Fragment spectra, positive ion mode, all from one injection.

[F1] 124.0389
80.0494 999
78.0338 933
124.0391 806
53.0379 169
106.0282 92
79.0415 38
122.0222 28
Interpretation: [M+H]+ of nicotinic acid (C6H5NO2); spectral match. O=C(O)c1cccnc1. Belongs to Organoheterocyclic compounds / Pyridines and derivatives. tR 116 s.
Peaks:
  m/z 53.0379 C4H5+ (loss of C2HNO2)
  m/z 78.0338 C5H4N+ (loss of CH2O2)
  m/z 80.0494 C5H6N+ (loss of CO2)
  m/z 106.0282 C6H4NO+ (loss of H2O)
  m/z 124.0391 precursor

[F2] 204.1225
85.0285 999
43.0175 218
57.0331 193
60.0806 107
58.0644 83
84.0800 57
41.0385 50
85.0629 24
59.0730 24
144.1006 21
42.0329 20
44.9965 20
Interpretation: [M+H]+ of Acetylcarnitine (C9H17NO4); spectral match. CC(=O)OC(CC(=O)[O-])C[N+](C)(C)C Lipid shorthand: CAR 2:0. Compound class: Lipids and lipid-like molecules / Fatty Acyls. tR 122 s.
Peaks:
  m/z 41.0385 C3H5+
  m/z 43.0175 C2H3O+
  m/z 57.0331 C3H5O+
  m/z 58.0644 C3H8N+ dimethyliminium
  m/z 60.0806 C3H10N+ protonated trimethylamine
  m/z 84.0800 C5H10N+
  m/z 85.0285 C4H5O2+ acylcarnitine marker

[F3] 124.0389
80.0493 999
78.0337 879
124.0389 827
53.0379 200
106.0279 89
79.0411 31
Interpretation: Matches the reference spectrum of nicotinic acid. Formula C6H5NO2, ion [M+H]+, structure O=C(O)c1cccnc1. (Organoheterocyclic compounds / Pyridines and derivatives). tR 114 s.
Peaks:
  m/z 53.0379 C4H5+ (loss of C2HNO2)
  m/z 78.0337 C5H4N+ (loss of CH2O2)
  m/z 80.0493 C5H6N+ (loss of CO2)
  m/z 106.0279 C6H4NO+ (loss of H2O)
  m/z 124.0389 precursor

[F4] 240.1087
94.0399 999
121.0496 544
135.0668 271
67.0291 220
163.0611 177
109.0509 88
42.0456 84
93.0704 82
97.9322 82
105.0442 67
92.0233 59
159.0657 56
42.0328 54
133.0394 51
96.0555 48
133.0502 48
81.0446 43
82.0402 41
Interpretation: C9H14N5O3+; most likely C9H13N5O3 as [M+H]+. No structure assigned. tR 120 s.
Peaks:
  m/z 42.0328 C2H4N+
  m/z 67.0291 C3H3N2+
  m/z 81.0446 C4H5N2+
  m/z 82.0402 C3H4N3+
  m/z 92.0233 C4H2N3+
  m/z 94.0399 C4H4N3+
  m/z 96.0555 C4H6N3+
  m/z 105.0442 C6H5N2+
  m/z 109.0509 C4H5N4+
  m/z 121.0496 C5H5N4+
  m/z 133.0394 C7H5N2O+
  m/z 133.0502 C6H5N4+
  m/z 135.0668 C6H7N4+
  m/z 159.0657 C8H7N4+ (loss of CH7NO3)
  m/z 163.0611 C7H7N4O+ (loss of C2H7NO2)

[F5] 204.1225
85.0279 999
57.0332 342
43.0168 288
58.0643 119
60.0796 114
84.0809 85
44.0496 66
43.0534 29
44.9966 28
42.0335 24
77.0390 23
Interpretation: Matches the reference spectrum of Acetylcarnitine. Formula C9H17NO4, ion [M+H]+, structure O=C([O-])CC(C[N+](C)(C)C)OC(C)=O. (Lipids and lipid-like molecules / Fatty Acyls). tR 122 s.
Peaks:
  m/z 43.0168 C2H3O+
  m/z 44.0496 C2H6N+
  m/z 57.0332 C3H5O+
  m/z 58.0643 C3H8N+ dimethyliminium
  m/z 84.0809 C5H10N+
  m/z 85.0279 C4H5O2+ acylcarnitine marker

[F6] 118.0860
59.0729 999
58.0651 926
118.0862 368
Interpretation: Composition C5H12NO2+; not identified further. Likely class: Carboxylic acids and derivatives. tR 121 s.
Peaks:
  m/z 58.0651 C3H8N+ (loss of C2H4O2)
  m/z 118.0862 precursor

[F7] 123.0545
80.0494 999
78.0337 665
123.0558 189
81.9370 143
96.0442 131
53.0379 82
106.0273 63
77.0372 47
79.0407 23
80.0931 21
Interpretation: [M+H]+, C6H6N2O, N=C(O)c1cccnc1, Nicotinamide [level 2]. Compound class: Organoheterocyclic compounds / Pyridines and derivatives. tR 112 s.
Peaks:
  m/z 53.0379 C4H5+ (loss of C2H2N2O)
  m/z 78.0337 C5H4N+ (loss of CH3NO)
  m/z 80.0494 C5H6N+ (loss of HNCO)
  m/z 96.0442 C5H6NO+ (loss of HCN)
  m/z 123.0558 precursor

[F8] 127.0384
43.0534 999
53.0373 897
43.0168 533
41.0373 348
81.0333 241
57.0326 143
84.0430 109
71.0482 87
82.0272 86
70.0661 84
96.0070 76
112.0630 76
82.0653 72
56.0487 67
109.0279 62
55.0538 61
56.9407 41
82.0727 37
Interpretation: Composition C6H7O3+; not identified further. Another ion of the same compound would help confirm this. tR 124 s.
Peaks:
  m/z 43.0168 C2H3O+ (loss of C4H4O2)
  m/z 43.0534 C3H7+ (loss of C3O3)
  m/z 55.0538 C4H7+ (loss of C2O3)
  m/z 57.0326 C3H5O+ (loss of C3H2O2)
  m/z 71.0482 C4H7O+ (loss of C2O2)
  m/z 81.0333 C5H5O+ (loss of CH2O2)
  m/z 109.0279 C6H5O2+ (loss of H2O)

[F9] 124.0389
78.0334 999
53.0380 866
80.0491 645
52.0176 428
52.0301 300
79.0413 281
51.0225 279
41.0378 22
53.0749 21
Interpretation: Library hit: nicotinic acid; C6H5NO2; [M+H]+; O=C(O)c1cccnc1. (Pyridines and derivatives). tR 114 s.
Peaks:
  m/z 51.0225 C4H3+ (loss of C2H3NO2)
  m/z 52.0176 C3H2N+ (loss of C3H4O2)
  m/z 53.0380 C4H5+ (loss of C2HNO2)
  m/z 78.0334 C5H4N+ (loss of CH2O2)
  m/z 79.0413 C5H5N+•
  m/z 80.0491 C5H6N+ (loss of CO2)

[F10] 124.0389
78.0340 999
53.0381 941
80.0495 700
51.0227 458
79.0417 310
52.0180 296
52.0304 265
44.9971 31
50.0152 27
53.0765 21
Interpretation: [M+H]+, C6H5NO2, O=C(O)c1cccnc1, nicotinic acid [level 2]. Class: Pyridines and derivatives. tR 113 s.
Peaks:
  m/z 44.9971 CHO2+ (loss of C5H5N)
  m/z 51.0227 C4H3+ (loss of C2H3NO2)
  m/z 52.0180 C3H2N+ (loss of C3H4O2)
  m/z 53.0381 C4H5+ (loss of C2HNO2)
  m/z 78.0340 C5H4N+ (loss of CH2O2)
  m/z 79.0417 C5H5N+•
  m/z 80.0495 C5H6N+ (loss of CO2)

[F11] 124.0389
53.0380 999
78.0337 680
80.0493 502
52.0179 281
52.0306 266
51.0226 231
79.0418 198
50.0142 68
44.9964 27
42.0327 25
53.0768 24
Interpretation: [M+H]+ of nicotinic acid (C6H5NO2); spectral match. O=C(O)c1cccnc1. (Organoheterocyclic compounds > Pyridines and derivatives). tR 120 s.
Peaks:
  m/z 44.9964 CHO2+ (loss of C5H5N)
  m/z 51.0226 C4H3+ (loss of C2H3NO2)
  m/z 52.0179 C3H2N+ (loss of C3H4O2)
  m/z 53.0380 C4H5+ (loss of C2HNO2)
  m/z 78.0337 C5H4N+ (loss of CH2O2)
  m/z 79.0418 C5H5N+•
  m/z 80.0493 C5H6N+ (loss of CO2)

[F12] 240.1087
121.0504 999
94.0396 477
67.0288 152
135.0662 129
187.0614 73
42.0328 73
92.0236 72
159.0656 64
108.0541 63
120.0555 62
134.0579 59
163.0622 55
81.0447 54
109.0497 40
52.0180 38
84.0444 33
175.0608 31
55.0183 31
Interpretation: C9H14N5O3+; most likely C9H13N5O3 as [M+H]+. No structure assigned. tR 117 s.
Peaks:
  m/z 42.0328 C2H4N+
  m/z 67.0288 C3H3N2+
  m/z 81.0447 C4H5N2+
  m/z 92.0236 C4H2N3+
  m/z 94.0396 C4H4N3+
  m/z 120.0555 C6H6N3+
  m/z 121.0504 C5H5N4+
  m/z 135.0662 C6H7N4+
  m/z 159.0656 C8H7N4+ (loss of CH7NO3)
  m/z 187.0614 C9H7N4O+ (loss of 2 H2O + NH3)

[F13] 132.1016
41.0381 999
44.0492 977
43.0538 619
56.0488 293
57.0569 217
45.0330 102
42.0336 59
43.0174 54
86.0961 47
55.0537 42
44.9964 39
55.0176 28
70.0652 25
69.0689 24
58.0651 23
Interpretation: C6H14NO2+; most likely C6H13NO2 as [M+H]+. No structure assigned. Likely class: Carboxylic acids and derivatives. tR 121 s.
Possible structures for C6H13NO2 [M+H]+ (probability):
  Leucine, CC(C)CC(N)C(=O)O 0.40
  Isoleucine, CCC(C)C(N)C(=O)O 0.20
  other 0.40
Peaks:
  m/z 41.0381 C3H5+ (loss of C3H9NO2)
  m/z 42.0336 C2H4N+ (loss of C4H10O2)
  m/z 43.0174 C2H3O+ (loss of C4H11NO)
  m/z 43.0538 C3H7+ (loss of C3H7NO2)
  m/z 44.0492 C2H6N+ (loss of C4H8O2)
  m/z 45.0330 C2H5O+ (loss of C4H9NO)
  m/z 55.0537 C4H7+ (loss of C2H7NO2)
  m/z 56.0488 C3H6N+ (loss of C3H8O2)
  m/z 86.0961 C5H12N+ (loss of CH2O2)

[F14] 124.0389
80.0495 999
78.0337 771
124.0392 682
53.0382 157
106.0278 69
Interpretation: [M+H]+ of nicotinic acid (C6H5NO2); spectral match. c1cncc(C(=O)O)c1. (Organoheterocyclic compounds / Pyridines and derivatives). tR 120 s.
Peaks:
  m/z 53.0382 C4H5+ (loss of C2HNO2)
  m/z 78.0337 C5H4N+ (loss of CH2O2)
  m/z 80.0495 C5H6N+ (loss of CO2)
  m/z 106.0278 C6H4NO+ (loss of H2O)
  m/z 124.0392 precursor

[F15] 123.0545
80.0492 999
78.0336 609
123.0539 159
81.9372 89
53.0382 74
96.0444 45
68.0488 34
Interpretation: C6H6N2O, seen as [M+H]+. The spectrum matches Nicotinamide, OC(=N)c1cccnc1 (MSI level 2). Belongs to Organoheterocyclic compounds / Pyridines and derivatives. tR 116 s.
Peaks:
  m/z 53.0382 C4H5+ (loss of C2H2N2O)
  m/z 78.0336 C5H4N+ (loss of CH3NO)
  m/z 80.0492 C5H6N+ (loss of HNCO)
  m/z 96.0444 C5H6NO+ (loss of HCN)
  m/z 123.0539 precursor

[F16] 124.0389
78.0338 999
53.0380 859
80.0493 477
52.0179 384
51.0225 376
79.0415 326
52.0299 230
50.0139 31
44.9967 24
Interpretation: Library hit: nicotinic acid; C6H5NO2; [M+H]+; O=C(O)c1cccnc1. Class: Pyridines and derivatives. tR 116 s.
Peaks:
  m/z 44.9967 CHO2+ (loss of C5H5N)
  m/z 51.0225 C4H3+ (loss of C2H3NO2)
  m/z 52.0179 C3H2N+ (loss of C3H4O2)
  m/z 53.0380 C4H5+ (loss of C2HNO2)
  m/z 78.0338 C5H4N+ (loss of CH2O2)
  m/z 79.0415 C5H5N+•
  m/z 80.0493 C5H6N+ (loss of CO2)

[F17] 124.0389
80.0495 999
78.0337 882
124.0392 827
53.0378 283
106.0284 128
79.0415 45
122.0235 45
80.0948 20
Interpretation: [M+H]+, C6H5NO2, O=C(O)c1cccnc1, nicotinic acid [level 2]. (Organoheterocyclic compounds / Pyridines and derivatives). tR 118 s.
Peaks:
  m/z 53.0378 C4H5+ (loss of C2HNO2)
  m/z 78.0337 C5H4N+ (loss of CH2O2)
  m/z 80.0495 C5H6N+ (loss of CO2)
  m/z 106.0284 C6H4NO+ (loss of H2O)
  m/z 124.0392 precursor

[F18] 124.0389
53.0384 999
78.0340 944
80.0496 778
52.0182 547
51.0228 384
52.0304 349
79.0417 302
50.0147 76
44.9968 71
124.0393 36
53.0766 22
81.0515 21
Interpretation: Level 2: nicotinic acid | C6H5NO2 | [M+H]+ | O=C(O)c1cccnc1. (Pyridines and derivatives). tR 111 s.
Peaks:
  m/z 44.9968 CHO2+ (loss of C5H5N)
  m/z 51.0228 C4H3+ (loss of C2H3NO2)
  m/z 52.0182 C3H2N+ (loss of C3H4O2)
  m/z 53.0384 C4H5+ (loss of C2HNO2)
  m/z 78.0340 C5H4N+ (loss of CH2O2)
  m/z 79.0417 C5H5N+•
  m/z 80.0496 C5H6N+ (loss of CO2)
  m/z 124.0393 precursor

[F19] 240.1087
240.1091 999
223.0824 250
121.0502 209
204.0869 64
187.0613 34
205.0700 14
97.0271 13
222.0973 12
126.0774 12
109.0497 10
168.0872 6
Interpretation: C9H14N5O3+; most likely C9H13N5O3 as [M+H]+. No structure assigned. Likely class: Imidazopyrimidines. tR 118 s.
Peaks:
  m/z 109.0497 C4H5N4+
  m/z 121.0502 C5H5N4+
  m/z 187.0613 C9H7N4O+ (loss of 2 H2O + NH3)
  m/z 204.0869 C9H10N5O+ (loss of 2 H2O)
  m/z 222.0973 C9H12N5O2+ (loss of H2O)
  m/z 223.0824 C9H11N4O3+ (loss of NH3)
  m/z 240.1091 precursor

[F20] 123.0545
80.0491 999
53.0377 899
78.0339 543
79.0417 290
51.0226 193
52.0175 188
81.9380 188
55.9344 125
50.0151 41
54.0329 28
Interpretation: Level 2: Nicotinamide | C6H6N2O | [M+H]+ | N=C(O)c1cccnc1. Belongs to Pyridines and derivatives. tR 112 s.
Peaks:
  m/z 51.0226 C4H3+ (loss of C2H4N2O)
  m/z 52.0175 C3H2N+ (loss of C3H5NO)
  m/z 53.0377 C4H5+ (loss of C2H2N2O)
  m/z 78.0339 C5H4N+ (loss of CH3NO)
  m/z 80.0491 C5H6N+ (loss of HNCO)

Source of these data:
Organism: Aspergillus section Flavi
Instrument: Agilent Quadrupole Time-of-Flight LC/MS
Run details: time: 7 days; medium: Czapek yeast agar (CYA); extract: isopropanol:ethyl acetate (1:3) with 1% formic acid; material: agar culture plugs
Title: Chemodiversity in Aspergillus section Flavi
